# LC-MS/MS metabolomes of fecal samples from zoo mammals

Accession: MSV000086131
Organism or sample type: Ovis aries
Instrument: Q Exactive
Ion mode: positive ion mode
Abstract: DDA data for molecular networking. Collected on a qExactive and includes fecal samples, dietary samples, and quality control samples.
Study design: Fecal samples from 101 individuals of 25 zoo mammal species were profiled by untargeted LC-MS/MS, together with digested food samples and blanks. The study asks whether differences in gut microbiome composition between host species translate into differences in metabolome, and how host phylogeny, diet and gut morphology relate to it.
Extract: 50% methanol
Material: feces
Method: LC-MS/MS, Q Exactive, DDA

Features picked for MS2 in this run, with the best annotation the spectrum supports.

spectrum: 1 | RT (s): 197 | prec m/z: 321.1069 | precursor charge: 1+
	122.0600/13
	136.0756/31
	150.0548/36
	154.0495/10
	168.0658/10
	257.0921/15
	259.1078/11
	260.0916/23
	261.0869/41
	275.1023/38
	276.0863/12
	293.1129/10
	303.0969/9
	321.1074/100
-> Composition C15H17N2O6+; not identified further. (p = 0.99).
Peak formulas, by exact mass: 122.0600: C7H8NO+; 136.0756: C8H10NO+; 150.0548: C8H8NO2+; 154.0495: C7H8NO3+; 168.0658: C8H10NO3+; 257.0921: C14H13N2O3+ (loss of CH2O2 + H2O); 259.1078: C14H15N2O3+ (loss of CH2O3); 260.0916: C14H14NO4+ (loss of CH3NO2); 261.0869: C13H13N2O4+ (loss of C2H4O2); 275.1023: C14H15N2O4+ (loss of CH2O2); 276.0863: C14H14NO5+ (loss of CH3NO); 293.1129: C14H17N2O5+ (loss of CO); 303.0969: C15H15N2O5+ (loss of H2O); 321.1074: precursor

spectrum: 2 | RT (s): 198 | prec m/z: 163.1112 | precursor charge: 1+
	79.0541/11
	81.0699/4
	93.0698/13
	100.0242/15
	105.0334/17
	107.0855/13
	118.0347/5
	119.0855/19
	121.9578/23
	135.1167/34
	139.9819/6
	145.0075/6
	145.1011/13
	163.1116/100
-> Composition C11H15O+; not identified further. Possibly formed in the source. (p = 0.93).
Peak formulas, by exact mass: 79.0541: C6H7+ (loss of C5H8O); 81.0699: C6H9+ (loss of C5H6O); 93.0698: C7H9+ (loss of C4H6O); 105.0334: C7H5O+ (loss of C4H10); 107.0855: C8H11+ (loss of C3H4O); 119.0855: C9H11+ (loss of C2H4O); 135.1167: C10H15+ (loss of CO); 145.1011: C11H13+ (loss of H2O); 163.1116: precursor

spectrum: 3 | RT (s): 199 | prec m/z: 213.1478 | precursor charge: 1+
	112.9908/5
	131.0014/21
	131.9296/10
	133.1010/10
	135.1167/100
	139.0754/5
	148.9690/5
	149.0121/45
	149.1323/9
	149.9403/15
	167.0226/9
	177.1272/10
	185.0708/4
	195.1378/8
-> C12H21O3+; most likely C12H20O3 as [M+H]+. No structure assigned. (p = 0.93).
Candidates for C12H20O3 [M+H]+, with the chance of each: 0.16 cucurbic acid, CCC=CCC1C(O)CCC1CC(=O)O; 0.84 something else
Peak formulas, by exact mass: 133.1010: C10H13+ (loss of C2H8O3); 135.1167: C10H15+ (loss of C2H6O3); 139.0754: C8H11O2+ (loss of C4H10O); 149.1323: C11H17+ (loss of CH2O2 + H2O); 177.1272: C12H17O+ (loss of 2 H2O); 195.1378: C12H19O2+ (loss of H2O)

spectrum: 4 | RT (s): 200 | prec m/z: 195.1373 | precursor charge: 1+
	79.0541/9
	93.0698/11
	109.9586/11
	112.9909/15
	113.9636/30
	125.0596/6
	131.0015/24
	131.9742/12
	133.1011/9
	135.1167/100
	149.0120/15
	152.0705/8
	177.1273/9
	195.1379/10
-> Composition C12H19O2+; not identified further. (p = 1.00).
Peak formulas, by exact mass: 79.0541: C6H7+; 93.0698: C7H9+; 125.0596: C7H9O2+ (loss of C5H10); 133.1011: C10H13+ (loss of C2H6O2); 135.1167: C10H15+ (loss of C2H4O2); 177.1273: C12H17O+ (loss of H2O); 195.1379: precursor

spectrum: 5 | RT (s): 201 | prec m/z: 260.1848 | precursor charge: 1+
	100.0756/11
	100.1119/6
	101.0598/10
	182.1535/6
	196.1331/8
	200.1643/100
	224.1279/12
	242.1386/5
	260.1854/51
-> Composition C13H26NO4+; not identified further. (p = 0.99).
Peak formulas, by exact mass: 100.0756: C5H10NO+; 100.1119: C6H14N+; 101.0598: C5H9O2+; 182.1535: C11H20NO+ (loss of C2H6O3); 196.1331: C11H18NO2+ (loss of C2H8O2); 200.1643: C11H22NO2+ (loss of C2H4O2); 260.1854: precursor

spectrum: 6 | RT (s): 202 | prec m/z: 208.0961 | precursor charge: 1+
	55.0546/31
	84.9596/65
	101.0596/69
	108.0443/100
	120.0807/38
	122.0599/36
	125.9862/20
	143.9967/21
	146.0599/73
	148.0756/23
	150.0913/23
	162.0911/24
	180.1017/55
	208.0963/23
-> Composition C11H14NO3+; not identified further. (p = 0.98).
Candidates for C11H15NO4 [M+H-H2O]+, with the chance of each: 0.13 5-[2-formyl-5-(hydroxymethyl)pyrrol-1-yl]pentanoic acid, O=Cc1ccc(CO)n1CCCCC(=O)O (in silico); 0.87 something else
Peak formulas, by exact mass: 55.0546: C4H7+; 101.0596: C5H9O2+; 108.0443: C6H6NO+; 120.0807: C8H10N+ (loss of C3H4O3); 122.0599: C7H8NO+ (loss of C4H6O2); 146.0599: C9H8NO+ (loss of C2H6O2); 148.0756: C9H10NO+ (loss of C2H4O2); 150.0913: C9H12NO+ (loss of C2H2O2); 162.0911: C10H12NO+ (loss of CH2O2); 180.1017: C10H14NO2+ (loss of CO); 208.0963: precursor

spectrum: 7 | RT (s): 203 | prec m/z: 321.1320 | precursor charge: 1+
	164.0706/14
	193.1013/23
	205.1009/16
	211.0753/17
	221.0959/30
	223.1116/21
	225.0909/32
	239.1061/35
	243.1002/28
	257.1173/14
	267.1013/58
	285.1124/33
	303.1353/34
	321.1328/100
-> C17H21O6+; most likely C17H20O6 as [M+H]+. No structure assigned. (p = 0.90).
Peak formulas, by exact mass: 193.1013: C15H13+; 205.1009: C16H13+; 211.0753: C14H11O2+; 221.0959: C16H13O+; 223.1116: C16H15O+ (loss of CH6O5); 225.0909: C15H13O2+ (loss of C2H8O4); 239.1061: C16H15O2+ (loss of CH6O4); 257.1173: C16H17O3+ (loss of CH2O2 + H2O); 267.1013: C17H15O3+ (loss of 3 H2O); 285.1124: C17H17O4+ (loss of 2 H2O); 321.1328: precursor

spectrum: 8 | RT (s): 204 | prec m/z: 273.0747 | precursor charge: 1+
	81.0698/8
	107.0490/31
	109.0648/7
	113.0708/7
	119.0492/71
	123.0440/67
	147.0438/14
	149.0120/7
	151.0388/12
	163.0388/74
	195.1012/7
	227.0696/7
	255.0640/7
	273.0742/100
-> C15H13O5+; most likely C15H12O5 as [M+H]+. No structure assigned. (p = 0.81).
Peak formulas, by exact mass: 107.0490: C7H7O+; 109.0648: C7H9O+; 119.0492: C8H7O+; 123.0440: C7H7O2+; 147.0438: C9H7O2+; 151.0388: C8H7O3+; 163.0388: C9H7O3+; 227.0696: C14H11O3+ (loss of CH2O2); 273.0742: precursor

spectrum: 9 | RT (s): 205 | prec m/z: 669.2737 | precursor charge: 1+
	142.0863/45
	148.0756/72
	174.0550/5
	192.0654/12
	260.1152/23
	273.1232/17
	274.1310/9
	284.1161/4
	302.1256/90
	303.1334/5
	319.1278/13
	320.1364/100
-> Formula only (level 4): C36H39F3N2O7, [M+H]+.
Peak formulas, by exact mass: 142.0863: C7H12NO2+; 148.0756: C9H10NO+; 192.0654: C10H10NO3+; 260.1152: C14H16N2O3+•; 273.1232: C15H17N2O3+; 302.1256: C16H18N2O4+•; 303.1334: C16H19N2O4+; 319.1278: C16H19N2O5+

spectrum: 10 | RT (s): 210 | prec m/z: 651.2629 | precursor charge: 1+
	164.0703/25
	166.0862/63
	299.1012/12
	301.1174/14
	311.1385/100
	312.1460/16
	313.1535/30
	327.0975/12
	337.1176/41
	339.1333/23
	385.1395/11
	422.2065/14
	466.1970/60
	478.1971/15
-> No confident match or formula.

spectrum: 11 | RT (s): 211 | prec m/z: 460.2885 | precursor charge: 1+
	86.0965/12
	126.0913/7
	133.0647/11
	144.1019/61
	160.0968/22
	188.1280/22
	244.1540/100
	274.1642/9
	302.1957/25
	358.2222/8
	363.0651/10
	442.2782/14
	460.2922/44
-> Composition C23H42NO8+; not identified further. (p = 0.94).
Peak formulas, by exact mass: 86.0965: C5H12N+; 126.0913: C7H12NO+; 133.0647: C9H9O+; 144.1019: C7H14NO2+; 160.0968: C7H14NO3+; 188.1280: C9H18NO3+; 244.1540: C12H22NO4+; 274.1642: C13H24NO5+; 302.1957: C15H28NO5+; 358.2222: C18H32NO6+; 442.2782: C23H40NO7+ (loss of H2O); 460.2922: precursor

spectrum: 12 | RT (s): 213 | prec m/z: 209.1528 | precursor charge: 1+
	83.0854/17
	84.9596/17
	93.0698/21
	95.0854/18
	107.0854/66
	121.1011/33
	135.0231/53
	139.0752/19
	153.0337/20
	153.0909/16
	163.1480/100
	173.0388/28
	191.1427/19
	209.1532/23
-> Composition C13H21O2+; not identified further. (p = 1.00).
Peak formulas, by exact mass: 83.0854: C6H11+; 93.0698: C7H9+; 95.0854: C7H11+; 107.0854: C8H11+; 121.1011: C9H13+ (loss of C4H8O2); 139.0752: C8H11O2+ (loss of C5H10); 153.0909: C9H13O2+ (loss of C4H8); 163.1480: C12H19+ (loss of CH2O2); 191.1427: C13H19O+ (loss of H2O); 209.1532: precursor

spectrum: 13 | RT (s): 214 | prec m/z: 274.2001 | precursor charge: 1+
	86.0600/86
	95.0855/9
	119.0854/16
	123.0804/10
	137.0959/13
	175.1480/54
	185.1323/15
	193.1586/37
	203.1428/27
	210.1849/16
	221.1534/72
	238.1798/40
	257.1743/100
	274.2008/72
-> Composition C14H28NO4+; not identified further. Class: Fatty Acyls. (p = 1.00).
Peak formulas, by exact mass: 95.0855: C7H11+; 119.0854: C9H11+; 123.0804: C8H11O+; 137.0959: C9H13O+; 175.1480: C13H19+ (loss of CH9NO4); 185.1323: C14H17+ (loss of H11NO4); 193.1586: C13H21O+ (loss of CH7NO3); 203.1428: C14H19O+ (loss of H9NO3); 210.1849: C13H24NO+ (loss of CH2O2 + H2O); 221.1534: C14H21O2+ (loss of 2 H2O + NH3); 238.1798: C14H24NO2+ (loss of 2 H2O); 257.1743: C14H25O4+ (loss of NH3); 274.2008: precursor

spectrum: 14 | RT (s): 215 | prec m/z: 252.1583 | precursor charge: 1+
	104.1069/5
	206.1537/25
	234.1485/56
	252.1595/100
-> C14H22NO3+; most likely C14H21NO3 as [M+H]+. No structure assigned. (p = 0.92).
Candidates for C14H21NO3 [M+H]+, with the chance of each: 0.10 CC(C)CC(NCCc1ccc(O)cc1)C(=O)O; 0.06 8-(5-hydroxy-6-methyl-2-pyridinyl)octanoic acid, Cc1nc(CCCCCCCC(=O)O)ccc1O; 0.05 2-[(2-hydroxy-2-phenylethyl)amino]-4-methylpentanoic acid, CC(C)CC(NCC(O)c1ccccc1)C(=O)O; 0.79 something else
Peak formulas, by exact mass: 104.1069: C5H14NO+; 206.1537: C13H20NO+ (loss of CH2O2); 234.1485: C14H20NO2+ (loss of H2O); 252.1595: precursor

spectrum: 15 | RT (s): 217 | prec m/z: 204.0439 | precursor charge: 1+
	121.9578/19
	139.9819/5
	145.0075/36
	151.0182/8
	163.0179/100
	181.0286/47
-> No confident match or formula.

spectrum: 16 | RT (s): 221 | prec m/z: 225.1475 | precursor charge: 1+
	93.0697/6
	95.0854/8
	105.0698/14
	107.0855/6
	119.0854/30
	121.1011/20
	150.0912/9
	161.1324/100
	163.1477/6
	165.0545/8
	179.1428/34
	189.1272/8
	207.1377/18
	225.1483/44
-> C13H21O3+; most likely C13H20O3 as [M+H]+. No structure assigned. (p = 0.91).
Peak formulas, by exact mass: 93.0697: C7H9+; 95.0854: C7H11+; 105.0698: C8H9+; 107.0855: C8H11+; 119.0854: C9H11+; 121.1011: C9H13+; 161.1324: C12H17+ (loss of CH2O2 + H2O); 163.1477: C12H19+ (loss of CH2O3); 179.1428: C12H19O+ (loss of CH2O2); 189.1272: C13H17O+ (loss of 2 H2O); 207.1377: C13H19O2+ (loss of H2O); 225.1483: precursor

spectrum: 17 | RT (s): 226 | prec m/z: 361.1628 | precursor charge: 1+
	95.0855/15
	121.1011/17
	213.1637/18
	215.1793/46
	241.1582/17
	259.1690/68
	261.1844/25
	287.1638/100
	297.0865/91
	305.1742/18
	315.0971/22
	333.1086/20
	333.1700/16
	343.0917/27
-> Composition C20H25O6+; not identified further. (p = 0.98).
Peak formulas, by exact mass: 95.0855: C7H11+; 121.1011: C9H13+; 213.1637: C16H21+; 215.1793: C16H23+; 241.1582: C17H21O+; 259.1690: C17H23O2+; 261.1844: C17H25O2+ (loss of C3O4); 287.1638: C18H23O3+ (loss of C2H2O3); 305.1742: C18H25O4+ (loss of C2O2); 333.1700: C19H25O5+ (loss of CO)

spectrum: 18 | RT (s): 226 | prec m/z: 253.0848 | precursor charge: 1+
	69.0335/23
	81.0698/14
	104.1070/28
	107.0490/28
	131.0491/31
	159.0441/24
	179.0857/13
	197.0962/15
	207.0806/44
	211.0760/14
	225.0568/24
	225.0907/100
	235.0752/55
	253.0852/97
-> Composition C16H13O3+; not identified further. (p = 1.00).
Peak formulas, by exact mass: 69.0335: C4H5O+; 107.0490: C7H7O+; 131.0491: C9H7O+; 159.0441: C10H7O2+ (loss of C6H6O); 179.0857: C14H11+ (loss of C2H2O3); 197.0962: C14H13O+ (loss of C2O2); 207.0806: C15H11O+ (loss of CH2O2); 211.0760: C14H11O2+ (loss of C2H2O); 225.0907: C15H13O2+ (loss of CO); 235.0752: C16H11O2+ (loss of H2O); 253.0852: precursor

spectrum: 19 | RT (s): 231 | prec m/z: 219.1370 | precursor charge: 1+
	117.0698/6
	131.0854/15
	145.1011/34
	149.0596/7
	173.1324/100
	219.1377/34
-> Composition C14H19O2+; not identified further. (p = 1.00).
Peak formulas, by exact mass: 117.0698: C9H9+; 131.0854: C10H11+ (loss of C4H8O2); 145.1011: C11H13+ (loss of C3H6O2); 149.0596: C9H9O2+ (loss of C5H10); 173.1324: C13H17+ (loss of CH2O2); 219.1377: precursor

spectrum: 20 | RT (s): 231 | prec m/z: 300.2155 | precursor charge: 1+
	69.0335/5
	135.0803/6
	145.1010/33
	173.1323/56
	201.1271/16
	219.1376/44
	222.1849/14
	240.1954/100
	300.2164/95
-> C16H30NO4+; most likely C16H29NO4 as [M+H]+. No structure assigned. (p = 0.80).
Peak formulas, by exact mass: 69.0335: C4H5O+; 135.0803: C9H11O+; 145.1010: C11H13+; 173.1323: C13H17+; 201.1271: C14H17O+ (loss of C2H13NO3); 219.1376: C14H19O2+ (loss of C2H11NO2); 222.1849: C14H24NO+ (loss of C2H6O3); 240.1954: C14H26NO2+ (loss of C2H4O2); 300.2164: precursor
